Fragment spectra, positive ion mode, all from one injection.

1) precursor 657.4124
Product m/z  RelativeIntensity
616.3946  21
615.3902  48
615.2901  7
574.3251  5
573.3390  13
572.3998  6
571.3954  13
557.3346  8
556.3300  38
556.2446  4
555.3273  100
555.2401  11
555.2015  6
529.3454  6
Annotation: No annotation. Elutes at 21.9 min.

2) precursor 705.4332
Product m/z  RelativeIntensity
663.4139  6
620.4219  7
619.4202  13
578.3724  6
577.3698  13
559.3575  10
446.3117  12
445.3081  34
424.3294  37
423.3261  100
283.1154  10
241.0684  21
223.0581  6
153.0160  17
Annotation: Unassigned. Elutes at 21.6 min.

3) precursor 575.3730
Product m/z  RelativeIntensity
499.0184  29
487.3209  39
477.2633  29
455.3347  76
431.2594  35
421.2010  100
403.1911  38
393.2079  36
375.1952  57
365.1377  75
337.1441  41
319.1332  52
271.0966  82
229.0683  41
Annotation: Not annotated. Elutes at 21.9 min.

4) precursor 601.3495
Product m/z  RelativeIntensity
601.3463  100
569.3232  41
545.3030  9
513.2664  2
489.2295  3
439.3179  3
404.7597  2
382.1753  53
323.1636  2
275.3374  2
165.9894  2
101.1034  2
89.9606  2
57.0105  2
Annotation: Unassigned. Elutes at 21.5 min.

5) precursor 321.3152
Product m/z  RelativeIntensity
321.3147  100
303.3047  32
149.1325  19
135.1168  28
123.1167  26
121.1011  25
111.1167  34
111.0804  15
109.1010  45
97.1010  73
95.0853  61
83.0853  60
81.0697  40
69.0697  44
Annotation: Ion formula C22H41O+; adduct and structure open. Likely class: Fatty Acyls. Confidence 1.00. Elutes at 22.1 min.
Peak formulas, by exact mass: 321.3147 precursor; 303.3047 C22H39+ loss of H2O; 149.1325 C11H17+ loss of C11H24O; 135.1168 C10H15+ loss of C12H26O; 123.1167 C9H15+ loss of C13H26O; 121.1011 C9H13+; 111.1167 C8H15+; 111.0804 C7H11O+; 109.1010 C8H13+; 97.1010 C7H13+; 95.0853 C7H11+; 83.0853 C6H11+; 81.0697 C6H9+; 69.0697 C5H9+

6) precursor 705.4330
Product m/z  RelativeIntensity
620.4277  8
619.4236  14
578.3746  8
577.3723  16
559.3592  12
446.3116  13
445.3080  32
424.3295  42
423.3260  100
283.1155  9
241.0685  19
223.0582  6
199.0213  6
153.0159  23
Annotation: Not annotated. Elutes at 21.6 min.

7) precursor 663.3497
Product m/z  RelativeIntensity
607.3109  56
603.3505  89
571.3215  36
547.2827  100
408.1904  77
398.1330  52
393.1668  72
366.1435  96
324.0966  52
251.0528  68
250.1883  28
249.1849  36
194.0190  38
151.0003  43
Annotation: Not annotated. Elutes at 21.6 min.

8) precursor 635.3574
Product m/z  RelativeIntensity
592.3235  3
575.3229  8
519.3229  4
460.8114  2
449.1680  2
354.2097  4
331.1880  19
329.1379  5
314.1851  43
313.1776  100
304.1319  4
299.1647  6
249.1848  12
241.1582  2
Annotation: Unassigned. Elutes at 21.6 min.

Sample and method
Acquired on: Q Exactive
Run type: blank
Data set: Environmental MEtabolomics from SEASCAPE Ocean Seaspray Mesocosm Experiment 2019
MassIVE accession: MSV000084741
